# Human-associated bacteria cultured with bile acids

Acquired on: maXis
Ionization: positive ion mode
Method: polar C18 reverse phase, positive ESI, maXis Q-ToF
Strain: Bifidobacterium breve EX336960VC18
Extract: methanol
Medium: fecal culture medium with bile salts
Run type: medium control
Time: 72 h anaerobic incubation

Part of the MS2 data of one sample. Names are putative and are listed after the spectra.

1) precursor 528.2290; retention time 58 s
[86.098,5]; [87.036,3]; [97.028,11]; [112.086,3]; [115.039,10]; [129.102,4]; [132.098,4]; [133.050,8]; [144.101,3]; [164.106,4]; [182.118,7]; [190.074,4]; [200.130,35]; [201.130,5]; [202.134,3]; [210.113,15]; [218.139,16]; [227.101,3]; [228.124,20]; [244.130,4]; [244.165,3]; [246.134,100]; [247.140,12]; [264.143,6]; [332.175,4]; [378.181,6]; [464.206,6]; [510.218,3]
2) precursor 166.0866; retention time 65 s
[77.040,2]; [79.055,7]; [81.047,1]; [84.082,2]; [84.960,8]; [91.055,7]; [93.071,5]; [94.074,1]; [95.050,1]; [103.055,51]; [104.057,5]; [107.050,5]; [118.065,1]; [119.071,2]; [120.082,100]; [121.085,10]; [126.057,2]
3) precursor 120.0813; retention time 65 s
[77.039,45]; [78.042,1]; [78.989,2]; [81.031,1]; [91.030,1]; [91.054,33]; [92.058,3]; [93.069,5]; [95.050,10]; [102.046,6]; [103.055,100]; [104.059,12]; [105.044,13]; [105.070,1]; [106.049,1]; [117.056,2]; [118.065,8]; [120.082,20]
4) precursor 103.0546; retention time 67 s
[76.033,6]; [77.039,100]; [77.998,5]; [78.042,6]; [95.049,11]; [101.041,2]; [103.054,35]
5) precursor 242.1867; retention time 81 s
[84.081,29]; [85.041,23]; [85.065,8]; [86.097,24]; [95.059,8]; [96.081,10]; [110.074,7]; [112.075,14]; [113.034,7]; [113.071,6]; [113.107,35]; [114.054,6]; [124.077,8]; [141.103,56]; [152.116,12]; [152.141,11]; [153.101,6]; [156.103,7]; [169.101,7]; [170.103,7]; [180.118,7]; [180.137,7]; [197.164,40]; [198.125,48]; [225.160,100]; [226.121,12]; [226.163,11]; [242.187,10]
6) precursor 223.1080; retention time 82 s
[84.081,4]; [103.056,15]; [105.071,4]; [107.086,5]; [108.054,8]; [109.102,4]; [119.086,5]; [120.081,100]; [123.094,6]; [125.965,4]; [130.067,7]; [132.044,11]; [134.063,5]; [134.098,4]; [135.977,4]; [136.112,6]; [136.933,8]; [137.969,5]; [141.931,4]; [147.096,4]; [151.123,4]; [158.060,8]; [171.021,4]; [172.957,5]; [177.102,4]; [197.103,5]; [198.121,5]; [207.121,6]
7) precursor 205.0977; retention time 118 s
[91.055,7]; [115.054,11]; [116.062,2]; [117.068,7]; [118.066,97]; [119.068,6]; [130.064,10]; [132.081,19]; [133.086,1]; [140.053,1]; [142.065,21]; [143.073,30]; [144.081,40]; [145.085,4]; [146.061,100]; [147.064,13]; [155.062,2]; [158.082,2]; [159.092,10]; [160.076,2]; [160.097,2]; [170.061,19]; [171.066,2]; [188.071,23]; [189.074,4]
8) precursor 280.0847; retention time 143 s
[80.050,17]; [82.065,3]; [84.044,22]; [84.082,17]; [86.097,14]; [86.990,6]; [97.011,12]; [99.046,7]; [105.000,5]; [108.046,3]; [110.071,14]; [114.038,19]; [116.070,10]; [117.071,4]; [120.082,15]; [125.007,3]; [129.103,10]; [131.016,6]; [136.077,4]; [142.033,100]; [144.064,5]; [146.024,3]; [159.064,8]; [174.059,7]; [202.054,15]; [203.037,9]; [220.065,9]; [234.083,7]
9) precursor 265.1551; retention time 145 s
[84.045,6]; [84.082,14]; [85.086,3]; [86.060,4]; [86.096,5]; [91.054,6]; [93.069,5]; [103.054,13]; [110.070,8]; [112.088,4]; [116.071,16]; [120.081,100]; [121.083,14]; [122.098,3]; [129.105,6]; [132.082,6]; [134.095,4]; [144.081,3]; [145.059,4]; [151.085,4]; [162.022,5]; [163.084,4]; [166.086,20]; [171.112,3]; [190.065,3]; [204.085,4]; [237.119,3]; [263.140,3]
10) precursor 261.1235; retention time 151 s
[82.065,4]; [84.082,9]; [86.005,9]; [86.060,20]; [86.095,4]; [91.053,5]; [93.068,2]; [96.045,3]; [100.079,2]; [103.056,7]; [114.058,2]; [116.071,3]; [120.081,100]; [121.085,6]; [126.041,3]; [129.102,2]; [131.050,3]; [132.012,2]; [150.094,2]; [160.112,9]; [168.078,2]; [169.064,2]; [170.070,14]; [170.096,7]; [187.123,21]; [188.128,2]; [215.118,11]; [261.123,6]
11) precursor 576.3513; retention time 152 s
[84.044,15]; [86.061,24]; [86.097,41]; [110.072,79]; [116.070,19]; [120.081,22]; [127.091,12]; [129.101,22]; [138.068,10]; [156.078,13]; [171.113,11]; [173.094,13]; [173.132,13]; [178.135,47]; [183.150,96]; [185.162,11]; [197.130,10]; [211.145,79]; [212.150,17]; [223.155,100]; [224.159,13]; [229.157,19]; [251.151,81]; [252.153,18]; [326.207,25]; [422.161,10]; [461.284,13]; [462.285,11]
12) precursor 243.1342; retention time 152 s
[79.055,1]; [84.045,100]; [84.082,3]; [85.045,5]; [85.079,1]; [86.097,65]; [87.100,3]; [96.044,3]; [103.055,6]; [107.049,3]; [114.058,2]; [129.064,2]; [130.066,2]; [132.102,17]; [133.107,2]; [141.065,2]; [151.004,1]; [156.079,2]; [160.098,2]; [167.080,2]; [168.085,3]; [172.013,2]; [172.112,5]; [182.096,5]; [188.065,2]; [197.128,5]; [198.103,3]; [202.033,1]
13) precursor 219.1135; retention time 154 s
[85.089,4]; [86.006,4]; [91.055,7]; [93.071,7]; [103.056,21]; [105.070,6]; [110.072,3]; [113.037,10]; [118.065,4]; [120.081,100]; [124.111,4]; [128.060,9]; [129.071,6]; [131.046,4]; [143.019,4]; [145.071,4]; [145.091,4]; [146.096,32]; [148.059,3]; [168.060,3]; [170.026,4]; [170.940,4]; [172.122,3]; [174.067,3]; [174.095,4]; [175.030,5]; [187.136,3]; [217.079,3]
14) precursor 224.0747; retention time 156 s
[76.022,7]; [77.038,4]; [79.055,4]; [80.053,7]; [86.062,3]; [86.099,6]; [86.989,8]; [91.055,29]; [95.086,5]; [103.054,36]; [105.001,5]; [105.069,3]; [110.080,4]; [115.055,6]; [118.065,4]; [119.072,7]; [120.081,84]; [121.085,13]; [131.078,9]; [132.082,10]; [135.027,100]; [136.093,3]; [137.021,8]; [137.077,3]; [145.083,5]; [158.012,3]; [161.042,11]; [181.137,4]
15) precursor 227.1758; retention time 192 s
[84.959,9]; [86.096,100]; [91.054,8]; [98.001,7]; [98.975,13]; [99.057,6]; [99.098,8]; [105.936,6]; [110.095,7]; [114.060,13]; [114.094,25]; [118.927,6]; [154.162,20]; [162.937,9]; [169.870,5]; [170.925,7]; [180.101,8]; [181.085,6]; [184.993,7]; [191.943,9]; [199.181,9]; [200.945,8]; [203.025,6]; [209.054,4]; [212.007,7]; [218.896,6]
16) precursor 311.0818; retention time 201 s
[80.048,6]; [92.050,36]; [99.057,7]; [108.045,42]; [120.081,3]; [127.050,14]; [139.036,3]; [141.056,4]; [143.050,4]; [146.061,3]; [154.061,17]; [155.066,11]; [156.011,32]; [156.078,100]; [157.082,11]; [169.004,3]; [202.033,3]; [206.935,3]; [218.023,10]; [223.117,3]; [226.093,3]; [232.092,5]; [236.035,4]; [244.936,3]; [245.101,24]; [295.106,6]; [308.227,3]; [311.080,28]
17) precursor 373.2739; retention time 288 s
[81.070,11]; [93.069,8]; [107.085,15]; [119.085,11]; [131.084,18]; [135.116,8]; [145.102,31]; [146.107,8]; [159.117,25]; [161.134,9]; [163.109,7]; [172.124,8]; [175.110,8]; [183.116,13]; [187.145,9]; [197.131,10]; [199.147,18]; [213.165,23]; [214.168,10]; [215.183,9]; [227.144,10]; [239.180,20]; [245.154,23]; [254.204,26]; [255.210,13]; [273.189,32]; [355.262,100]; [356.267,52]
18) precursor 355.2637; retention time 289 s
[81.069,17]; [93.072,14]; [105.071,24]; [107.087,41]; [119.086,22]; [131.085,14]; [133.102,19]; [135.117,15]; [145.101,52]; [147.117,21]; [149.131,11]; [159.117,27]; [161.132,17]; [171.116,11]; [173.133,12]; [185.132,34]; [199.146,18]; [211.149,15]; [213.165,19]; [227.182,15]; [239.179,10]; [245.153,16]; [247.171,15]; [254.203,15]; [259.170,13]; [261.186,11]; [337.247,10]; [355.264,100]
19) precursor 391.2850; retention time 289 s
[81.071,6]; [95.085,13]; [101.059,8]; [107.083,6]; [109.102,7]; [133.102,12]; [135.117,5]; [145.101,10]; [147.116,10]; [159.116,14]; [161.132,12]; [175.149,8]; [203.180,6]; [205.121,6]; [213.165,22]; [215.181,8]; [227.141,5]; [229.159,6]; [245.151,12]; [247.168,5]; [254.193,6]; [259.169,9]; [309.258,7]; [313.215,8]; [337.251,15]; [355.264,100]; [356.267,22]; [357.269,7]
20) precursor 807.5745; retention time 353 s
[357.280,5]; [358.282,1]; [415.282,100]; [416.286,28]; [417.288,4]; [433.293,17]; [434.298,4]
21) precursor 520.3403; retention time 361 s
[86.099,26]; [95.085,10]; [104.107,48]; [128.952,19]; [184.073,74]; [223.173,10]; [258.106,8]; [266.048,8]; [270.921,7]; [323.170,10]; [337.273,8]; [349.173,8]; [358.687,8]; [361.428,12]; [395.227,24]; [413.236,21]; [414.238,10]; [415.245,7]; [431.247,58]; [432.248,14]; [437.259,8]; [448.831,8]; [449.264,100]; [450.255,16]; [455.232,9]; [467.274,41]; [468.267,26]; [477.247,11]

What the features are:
1 (528.2290): The ion is C21H38NO14+.
Peaks:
  264.143 C11H22NO6+
  246.134 C11H20NO5+
  228.124 C11H18NO4+
  218.139 C10H20NO4+
  210.113 C11H16NO3+
  182.118 C10H16NO2+
  133.050 C5H9O4+
  115.039 C5H7O3+
  97.028 C5H5O2+
2 (166.0866): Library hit: Phenylalanine; C9H11NO2; [M+H]+; NC(Cc1ccccc1)C(=O)O.
Peaks:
  120.082 C8H10N+ phenylalanine immonium
  118.065 C8H8N+
  107.050 C7H7O+
  103.055 C8H7+
  95.050 C6H7O+
  93.071 C7H9+
  91.055 C7H7+ benzyl/tropylium
  79.055 C6H7+
3 (120.0813): The ion is C8H10N+. May be an in-source fragment. Confidence 1.00.
Peaks:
  120.082 C8H10N+ (precursor)
  103.055 C8H7+
  93.069 C7H9+
  91.054 C7H7+
  77.039 C6H5+
4 (103.0546): The ion is C8H7+. May be an in-source fragment. Confidence 0.99.
Peaks:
  103.054 C8H7+ (precursor)
  77.039 C6H5+
5 (242.1867): Tentative composition C12H24N3O2+. Confidence 0.69.
Peaks:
  242.187 C12H24N3O2+ (precursor)
  225.160 C12H21N2O2+
  198.125 C9H16N3O2+
  197.164 C11H21N2O+
  156.103 C8H14NO2+
  141.103 C7H13N2O+
  113.107 C6H13N2+
  113.071 C5H9N2O+
  113.034 C4H5N2O2+
  112.075 C6H10NO+
  96.081 C6H10N+
  86.097 C5H12N+
  85.065 C5H9O+
  84.081 C5H10N+
Structure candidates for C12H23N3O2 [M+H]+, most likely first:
  3-(4-aminobutyl)-6-(2-methylpropyl)piperazine-2,5-dione, CC(C)CC1NC(=O)C(CCCCN)NC1=O: 32%
  3-(4-aminobutyl)-6-[(2S)-butan-2-yl]piperazine-2,5-dione, CCC(C)C1NC(=O)C(CCCCN)NC1=O (in silico): 5%
  something else: 63%
6 (223.1080): Likely formula C11H14N2O3 ([M+H]+, ion C11H15N2O3+). Class: Carboxylic acids and derivatives. Confidence 0.91.
Peaks:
  158.060 C10H8NO+
  151.123 C9H15N2+
  136.112 C9H14N+
  132.044 C8H6NO+
  120.081 C8H10N+
  119.086 C9H11+
  107.086 C8H11+
Structure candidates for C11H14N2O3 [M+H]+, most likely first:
  Glycyl-phenylalanine, NCC(=O)NC(Cc1ccccc1)C(=O)O: 11%
  something else: 89%
7 (205.0977): [M+H]+, C11H12N2O2, NC(Cc1c[nH]c2ccccc12)C(=O)O, Tryptophan [level 2] Regioisomers cannot be ruled out by MS2.
Peaks:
  188.071 C11H10NO2+
  160.076 C10H10NO+
  159.092 C10H11N2+ tryptophan immonium
  146.061 C9H8NO+
  144.081 C10H10N+
  143.073 C10H9N+•
  142.065 C10H8N+
  132.081 C9H10N+
  130.064 C9H8N+ indolylmethyl (quinolinium)
  118.066 C8H8N+
  115.054 C9H7+
  91.055 C7H7+
8 (280.0847): Likely formula C10H17NO6S ([M+H]+, ion C10H18NO6S+). Confidence 0.97.
Peaks:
  220.065 C8H14NO4S+
  203.037 C8H11O4S+
  202.054 C8H12NO3S+
  174.059 C7H12NO2S+
  142.033 C6H8NOS+
  131.016 C5H7O2S+
  116.070 C5H10NO2+
  114.038 C5H8NS+
  105.000 C3H5O2S+
  97.011 C5H5S+
  86.990 C3H3OS+
  86.097 C5H12N+
  84.082 C5H10N+
  84.044 C4H6NO+
  80.050 C5H6N+
Structure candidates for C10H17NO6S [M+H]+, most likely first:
  COC(=O)CCC(NC(CS)C(=O)O)C(=O)OC (in silico): 21%
  O=C(O)CCCC(NC(CCS)C(=O)O)C(=O)O: 3%
  something else: 76%
9 (265.1551): Likely formula C14H20N2O3 ([M+H]+, ion C14H21N2O3+). Confidence 0.92.
Peaks:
  166.086 C9H12NO2+
  120.081 C8H10N+
  116.071 C5H10NO2+
  103.054 C8H7+
  93.069 C7H9+
  91.054 C7H7+
  86.096 C5H12N+
  84.082 C5H10N+
  84.045 C4H6NO+
10 (261.1235): Formula C14H16N2O3, ion [M+H]+. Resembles cyclo(-L-Phe-D-6-Hyp) (O=C1C(Cc2ccccc2)NC(=O)C2(O)CCCN12) but not peak for peak; possibly an isomer.
Peaks:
  261.123 C14H17N2O3+ (precursor)
  215.118 C13H15N2O+
  187.123 C12H15N2+
  170.096 C12H12N+
  160.112 C11H14N+
  131.050 C9H7O+
  120.081 C8H10N+
  96.045 C5H6NO+
  91.053 C7H7+
  86.060 C4H8NO+
11 (576.3513): Likely formula C28H45N7O6 ([M+H]+, ion C28H46N7O6+). Class: Polypeptides. Confidence 0.94.
Peaks:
  461.284 C23H37N6O4+
  251.151 C12H19N4O2+
  229.157 C14H19N3+•
  211.145 C11H19N2O2+
  183.150 C10H19N2O+
  178.135 C10H16N3+
  173.132 C13H17+
  171.113 C8H15N2O2+
  156.078 C6H10N3O2+
  138.068 C8H10O2+•
  129.101 C6H13N2O+
  120.081 C8H10N+
  116.070 C5H10NO2+
  86.097 C5H12N+
  86.061 C4H8NO+
  84.044 C4H6NO+
Structure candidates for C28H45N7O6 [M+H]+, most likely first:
  CC(C)CC(NC(=O)C1CCCN1C(=O)C(CC(C)C)NC(=O)C(N)Cc1cnc[nH]1)C(=O)N1CCCC1C(=O)O: 13%
  CCC(C)C(NC(=O)C1CCCN1C(=O)C(NC(=O)C(N)Cc1cnc[nH]1)C(C)CC)C(=O)N1CCCC1C(=O)O (in silico): 4%
  CCC(C)C(NC(=O)C(N)Cc1cnc[nH]1)C(=O)N1CCCC1C(=O)NC(CC(C)C)C(=O)N1CCCC1C(=O)O (in silico): 3%
  something else: 80%
12 (243.1342): The ion is C11H19N2O4+.
Peaks:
  197.128 C10H17N2O2+
  132.102 C6H14NO2+
  103.055 C8H7+
  86.097 C5H12N+
  84.045 C4H6NO+
13 (219.1135): Likely formula C12H14N2O2 ([M+H]+, ion C12H15N2O2+). Confidence 0.95.
Peaks:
  146.096 C10H12N+
  129.071 C10H9+
  120.081 C8H10N+
  118.065 C8H8N+
  105.070 C8H9+
  93.071 C7H9+
  91.055 C7H7+
Structure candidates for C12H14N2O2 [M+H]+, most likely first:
  Cyclo(L-Phe-Ala), CC1NC(=O)C(Cc2ccccc2)NC1=O: 45%
  something else: 55%
14 (224.0747): Likely formula C11H13NO2S ([M+H]+, ion C11H14NO2S+).
Peaks:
  161.042 C10H9S+
  135.027 C8H7S+
  120.081 C8H10N+
  118.065 C8H8N+
  105.001 C3H5O2S+
  103.054 C8H7+
  95.086 C7H11+
  77.038 C6H5+
  76.022 C2H6NS+
Structure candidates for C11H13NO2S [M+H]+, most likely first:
  2-benzyl-1,3-thiazolidine-4-carboxylic acid, O=C(O)C1CSC(Cc2ccccc2)N1: 48%
  O=C(O)C(CS)N=CCc1ccccc1 (in silico): 4%
  something else: 48%
15 (227.1758): The ion is C12H23N2O2+. Class: Carboxylic acids and derivatives. Confidence 0.95.
Peaks:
  199.181 C11H23N2O+
  91.054 C7H7+
  86.096 C5H12N+
Structure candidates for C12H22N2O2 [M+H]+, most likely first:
  Cyclo(L-leucyl-leucyl), CC(C)CC1NC(=O)C(CC(C)C)NC1=O: 14%
  Cyclo-(Leu-Ile), CCC(C)C1N=C(O)C(CC(C)C)N=C1O: 12%
  something else: 74%
16 (311.0818): Tentative: Sulfadimethoxine (C12H14N4O4S, [M+H]+), COc1cc(NS(=O)(=O)c2ccc(N)cc2)nc(OC)n1, or a close isomer. Alternative with the same formula: Sulfadoxine (COc1ncnc(NS(=O)(=O)c2ccc(N)cc2)c1OC).
Peaks:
  311.080 C12H15N4O4S+ (precursor)
  218.023 C6H8N3O4S+
  156.011 C6H6NO2S+
  154.061 C6H8N3O2+
  127.050 C5H7N2O2+
  108.045 C6H6NO+
  92.050 C6H6N+
17 (373.2739): [M+H-2H2O]+ of C24H40O5: cholic acid, CC(CCC(=O)O)C1CCC2C3C(O)CC4CC(O)CCC4(C)C3CC(O)C12C, or an isomer much like it. Class: Steroids and steroid derivatives. Confidence 0.93.
Peaks:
  355.262 C24H35O2+
  255.210 C19H27+
  254.204 C19H26+•
  245.154 C16H21O2+
  239.180 C18H23+
  227.144 C16H19O+
  213.165 C16H21+
  199.147 C15H19+
  183.116 C14H15+
  159.117 C12H15+
  145.102 C11H13+
  135.116 C10H15+
  119.085 C9H11+
  107.085 C8H11+
  93.069 C7H9+
  81.070 C6H9+
Structure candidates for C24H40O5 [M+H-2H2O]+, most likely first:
  cholic acid, CC(CCC(=O)O)C1CCC2C3C(O)CC4CC(O)CCC4(C)C3CC(O)C12C: 48%
  avicholic acid, CC(CCC(=O)O)C1C(O)CC2C3C(O)CC4CC(O)CCC4(C)C3CCC21C: 6%
  3alpha,12alpha,15alpha-Trihydroxy-5beta-cholan-24-oic Acid, CC(CCC(=O)O)C1CC(O)C2C3CCC4CC(O)CCC4(C)C3CC(O)C12C: 4%
  CC(CCC(=O)O)C1CC2C3C(O)CC4CC(O)CCC4(C)C3CC(O)C2(C)C1: 4%
  something else: 38%
18 (355.2637): The ion is C24H35O2+. Class: Steroids and steroid derivatives. Confidence 1.00.
Peaks:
  355.264 C24H35O2+ (precursor)
  261.186 C17H25O2+
  259.170 C17H23O2+
  254.203 C19H26+•
  247.171 C16H23O2+
  245.153 C16H21O2+
  239.179 C18H23+
  213.165 C16H21+
  211.149 C16H19+
  185.132 C14H17+
  173.133 C13H17+
  171.116 C13H15+
  161.132 C12H17+
  159.117 C12H15+
  147.117 C11H15+
  145.101 C11H13+
  135.117 C10H15+
  133.102 C10H13+
  131.085 C10H11+
  119.086 C9H11+
  81.069 C6H9+
Structure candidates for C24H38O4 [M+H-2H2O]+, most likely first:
  Apocholic acid, CC(CCC(=O)O)C1CCC2=C3CCC4CC(O)CCC4(C)C3CC(O)C21C: 9%
  7alpha,12alpha-Dihydroxy-5beta-chol-3-en-24-oic Acid, CC(CCC(=O)O)C1CCC2C3C(O)CC4C=CCCC4(C)C3CC(O)C12C: 6%
  CC(CCC(=O)O)=C1CCC2C3C(O)CC4CC(O)CCC4(C)C3CCC12C: 4%
  something else: 81%
19 (391.2850): The ion is C24H39O4+.
Peaks:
  355.264 C24H35O2+
  337.251 C24H33O+
  313.215 C21H29O2+
  309.258 C23H33+
  259.169 C17H23O2+
  229.159 C16H21O+
  203.180 C15H23+
  175.149 C13H19+
  161.132 C12H17+
  159.116 C12H15+
  147.116 C11H15+
  145.101 C11H13+
  135.117 C10H15+
  133.102 C10H13+
  109.102 C8H13+
  101.059 C5H9O2+
  95.085 C7H11+
20 (807.5745): The ion is C48H80NaO8+. Class: Steroids and steroid derivatives. Confidence 0.97.
Peaks:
  357.280 C24H37O2+
21 (520.3403): Level 3: LPC 18:2 | C26H50NO7P | [M+H]+.
Peaks:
  449.264 C22H42O7P+
  337.273 C21H37O3+
  184.073 C5H15NO4P+
  104.107 C5H14NO+
  95.085 C7H11+
